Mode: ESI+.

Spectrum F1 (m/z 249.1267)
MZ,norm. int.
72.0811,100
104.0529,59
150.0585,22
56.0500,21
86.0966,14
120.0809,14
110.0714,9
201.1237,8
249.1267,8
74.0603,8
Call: C10H20N2O3S, [M+H]+: met-val or an isomer (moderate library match). CSCCC(N)C(=O)NC(C(=O)O)C(C)C Alternative with the same formula: CSCCC(NC(=O)C(N)C(C)C)C(=O)O. Belongs to Organic acids and derivatives > Carboxylic acids and derivatives. RT 0.5 min.
Annotated peaks: 56.0500 C3H6N+ | 72.0811 C4H10N+ | 74.0603 C3H8NO+ | 86.0966 C5H12N+ | 104.0529 C4H10NS+ | 120.0809 C8H10N+ | 201.1237 C9H17N2O3+ (CH4S lost) | 249.1267 C10H21N2O3S+ precursor

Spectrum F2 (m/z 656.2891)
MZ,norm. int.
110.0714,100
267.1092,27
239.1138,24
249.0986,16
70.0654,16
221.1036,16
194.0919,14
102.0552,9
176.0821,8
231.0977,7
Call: Likely formula C27H41N7O12 ([M+H]+, ion C27H42N7O12+). Class: Polypeptides. RT 0.7 min.
Candidates for C27H41N7O12 [M+H]+, with the chance of each: 0.05 CC(C)CC(NC(=O)C(CCC(=O)O)NC(=O)C(CCC(=O)O)NC(=O)C(CCC(=O)O)NC(=O)C(N)Cc1cnc[nH]1)C(=O)O (in silico) | 0.05 CCC(C)C(NC(=O)C(CCC(=O)O)NC(=O)C(CCC(=O)O)NC(=O)C(CCC(=O)O)NC(=O)C(N)Cc1cnc[nH]1)C(=O)O (in silico) | 0.90 none of these
Annotated peaks: 70.0654 C4H8N+ | 102.0552 C4H8NO2+ | 110.0714 C5H8N3+ | 176.0821 C9H10N3O+ | 194.0919 C9H12N3O2+ | 221.1036 C10H13N4O2+ | 231.0977 C9H15N2O5+ | 249.0986 C11H13N4O3+ | 267.1092 C11H15N4O4+

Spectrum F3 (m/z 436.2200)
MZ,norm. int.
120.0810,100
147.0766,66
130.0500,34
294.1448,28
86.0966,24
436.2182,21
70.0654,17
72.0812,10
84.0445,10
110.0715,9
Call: Likely formula C20H29N5O6 ([M+H]+, ion C20H30N5O6+). Class: Polypeptides. RT 0.8 min.
Candidates for C20H29N5O6 [M+H]+, with the chance of each: 0.20 CC(N)C(=O)NC(C)C(=O)NC(Cc1ccccc1)C(=O)NC(CCC(N)=O)C(=O)O (in silico) | 0.80 none of these
Annotated peaks: 70.0654 C4H8N+ | 72.0812 C4H10N+ | 84.0445 C4H6NO+ | 86.0966 C5H12N+ | 110.0715 C5H8N3+ | 120.0810 C8H10N+ | 130.0500 C5H8NO3+ | 147.0766 C5H11N2O3+ | 294.1448 C14H20N3O4+ | 436.2182 C20H30N5O6+ precursor

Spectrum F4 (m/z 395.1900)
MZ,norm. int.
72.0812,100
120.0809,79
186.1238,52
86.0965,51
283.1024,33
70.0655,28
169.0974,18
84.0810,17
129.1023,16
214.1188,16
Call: Ion formula C16H28N4NaO6+; adduct and structure open. Another ion of the same compound would help confirm this. RT 0.9 min.
Annotated peaks: 70.0655 C4H8N+ | 72.0812 C4H10N+ | 84.0810 C5H10N+ | 86.0965 C5H12N+ | 120.0809 C8H10N+ | 169.0974 C8H13N2O2+ | 186.1238 C8H16N3O2+ | 214.1188 C9H16N3O3+ | 283.1024 C9H16N4NaO5+

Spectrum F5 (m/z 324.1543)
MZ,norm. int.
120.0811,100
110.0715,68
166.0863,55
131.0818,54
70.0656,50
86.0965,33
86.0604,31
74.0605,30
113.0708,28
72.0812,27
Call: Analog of Glu-Val-Phe (CC(C)C(NC(=O)C(N)CCC(=O)O)C(=O)NC(Cc1ccccc1)C(=O)O); mass difference -70.0419, -C4H6O. (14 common, 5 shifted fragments) Ion C15H22N3O5+, neutral C15H21N3O5. The scaffold is a hypothesis. RT 1.0 min.
Annotated peaks: 70.0656 C4H8N+ | 72.0812 C4H10N+ | 74.0605 C3H8NO+ | 86.0604 C4H8NO+ | 86.0965 C5H12N+ | 110.0715 C5H8N3+ | 113.0708 C5H9N2O+ | 120.0811 C8H10N+ | 131.0818 C5H11N2O2+ | 166.0863 C9H12NO2+

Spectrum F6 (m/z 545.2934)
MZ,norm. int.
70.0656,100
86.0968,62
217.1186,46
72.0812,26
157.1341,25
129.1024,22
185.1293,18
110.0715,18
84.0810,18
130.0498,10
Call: Likely formula C23H40N6O9 ([M+H]+, ion C23H41N6O9+). Class: Polypeptides. RT 1.0 min.
Annotated peaks: 70.0656 C4H8N+ | 72.0812 C4H10N+ | 84.0810 C5H10N+ | 86.0968 C5H12N+ | 110.0715 C5H8N3+ | 130.0498 C5H8NO3+ | 157.1341 C8H17N2O+ | 185.1293 C9H17N2O2+ | 217.1186 C9H17N2O4+

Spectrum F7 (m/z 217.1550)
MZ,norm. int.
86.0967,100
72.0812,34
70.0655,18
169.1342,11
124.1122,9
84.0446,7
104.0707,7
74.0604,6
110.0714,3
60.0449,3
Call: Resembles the [M+H]+ spectrum of H-Leu-Ile-OH (CCC(C)C(NC(=O)C(N)CC(C)C)C(=O)O, m/z 245.1860); the precursor differs by -C2H4. (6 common, 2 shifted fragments) So [M+H]+ of C10H20N2O3. The scaffold is a hypothesis. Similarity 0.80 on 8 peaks. RT 1.1 min.
Annotated peaks: 70.0655 C4H8N+ | 72.0812 C4H10N+ | 86.0967 C5H12N+ | 104.0707 C4H10NO2+

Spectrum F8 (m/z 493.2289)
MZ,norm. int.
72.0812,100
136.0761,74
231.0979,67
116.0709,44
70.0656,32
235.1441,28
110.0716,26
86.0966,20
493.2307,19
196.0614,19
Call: Likely formula C23H32N4O8 ([M+H]+, ion C23H33N4O8+). RT 1.1 min.
Candidates for C23H32N4O8 [M+H]+, with the chance of each: 0.22 CC(C)C(N)C(=O)NC(Cc1ccc(O)cc1)C(=O)NC(CC(=O)O)C(=O)N1CCCC1C(=O)O (in silico) | 0.78 none of these
Annotated peaks: 70.0656 C4H8N+ | 72.0812 C4H10N+ | 86.0966 C5H12N+ | 110.0716 C5H8N3+ | 116.0709 C5H10NO2+ | 136.0761 C8H10NO+ | 196.0614 C9H10NO4+ | 231.0979 C9H15N2O5+ | 235.1441 C13H19N2O2+ | 493.2307 C23H33N4O8+ precursor

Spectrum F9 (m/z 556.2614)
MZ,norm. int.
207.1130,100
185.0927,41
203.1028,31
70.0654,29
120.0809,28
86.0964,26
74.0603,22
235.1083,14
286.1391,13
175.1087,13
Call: Likely formula C24H37N5O10 ([M+H]+, ion C24H38N5O10+). RT 1.2 min.
Candidates for C24H37N5O10 [M+H]+, with the chance of each: 0.50 CC(O)C(NC(=O)C(NC(=O)C(NC(=O)C(Cc1ccccc1)NC(=O)C(N)CO)C(C)O)C(C)O)C(=O)O | 0.04 CC(NC(=O)C(N)Cc1ccc(O)cc1)C(=O)NC(C(=O)NC(C(=O)NC(C(=O)O)C(C)O)C(C)O)C(C)O (in silico) | 0.46 none of these
Annotated peaks: 70.0654 C4H8N+ | 74.0603 C3H8NO+ | 86.0964 C5H12N+ | 120.0809 C8H10N+ | 175.1087 C7H15N2O3+ | 185.0927 C8H13N2O3+ | 203.1028 C8H15N2O4+ | 207.1130 C11H15N2O2+ | 235.1083 C12H15N2O3+ | 286.1391 C12H20N3O5+

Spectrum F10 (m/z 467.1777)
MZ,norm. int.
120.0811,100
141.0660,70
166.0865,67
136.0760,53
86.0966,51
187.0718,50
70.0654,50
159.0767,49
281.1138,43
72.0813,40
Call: Likely formula C20H26N4O9 ([M+H]+, ion C20H27N4O9+). Class: Polypeptides. RT 1.4 min.
Candidates for C20H26N4O9 [M+H]+, with the chance of each: 0.19 CC(N)C(=O)NC(CC(=O)O)C(=O)NC(CC(=O)O)C(=O)NC(Cc1ccccc1)C(=O)O (in silico) | 0.81 none of these
Annotated peaks: 70.0654 C4H8N+ | 72.0813 C4H10N+ | 86.0966 C5H12N+ | 120.0811 C8H10N+ | 136.0760 C8H10NO+ | 141.0660 C6H9N2O2+ | 159.0767 C6H11N2O3+ | 166.0865 C9H12NO2+ | 187.0718 C7H11N2O4+ | 281.1138 C13H17N2O5+

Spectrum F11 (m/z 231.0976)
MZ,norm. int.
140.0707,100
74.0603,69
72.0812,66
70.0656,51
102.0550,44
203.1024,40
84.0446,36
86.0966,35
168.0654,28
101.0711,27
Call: Ion formula C9H15N2O5+; adduct and structure open. RT 1.4 min.
Annotated peaks: 70.0656 C4H8N+ | 72.0812 C4H10N+ | 74.0603 C3H8NO+ | 84.0446 C4H6NO+ | 86.0966 C5H12N+ | 101.0711 C4H9N2O+ | 102.0550 C4H8NO2+ | 140.0707 C7H10NO2+ (C2H5NO3 lost) | 168.0654 C8H10NO3+ (CH5NO2 lost) | 203.1024 C8H15N2O4+ (CO lost)

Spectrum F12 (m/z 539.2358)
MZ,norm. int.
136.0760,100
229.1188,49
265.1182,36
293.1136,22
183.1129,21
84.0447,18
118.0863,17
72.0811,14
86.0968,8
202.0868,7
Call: Likely formula C24H34N4O10 ([M+H]+, ion C24H35N4O10+). RT 1.5 min.
Candidates for C24H34N4O10 [M+H]+, with the chance of each: 0.07 CC(C)C(NC(=O)C(CCC(=O)O)NC(=O)C(Cc1ccc(O)cc1)NC(=O)C(N)CCC(=O)O)C(=O)O (in silico) | 0.06 CC(C)C(NC(=O)C(CCC(=O)O)NC(=O)C(CCC(=O)O)NC(=O)C(N)Cc1ccc(O)cc1)C(=O)O (in silico) | 0.03 CC(C)C(NC(=O)C(CCC(=O)O)NC(=O)C(N)Cc1ccc(O)cc1)C(=O)NC(CCC(=O)O)C(=O)O (in silico) | 0.84 none of these
Annotated peaks: 72.0811 C4H10N+ | 84.0447 C4H6NO+ | 86.0968 C5H12N+ | 118.0863 C5H12NO2+ | 136.0760 C8H10NO+ | 183.1129 C9H15N2O2+ | 202.0868 C12H12NO2+ | 229.1188 C10H17N2O4+ | 265.1182 C13H17N2O4+ | 293.1136 C14H17N2O5+

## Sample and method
Sample origin: Mus musculus
Mass spectrometer: Q Exactive
Preparation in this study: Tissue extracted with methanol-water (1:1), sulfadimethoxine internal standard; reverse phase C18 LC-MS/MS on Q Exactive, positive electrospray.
Material: colon
Method: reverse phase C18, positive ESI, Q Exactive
Extract: methanol-water (1:1)
Data set: ABX 3D Mouse Plates 1-16
Accession: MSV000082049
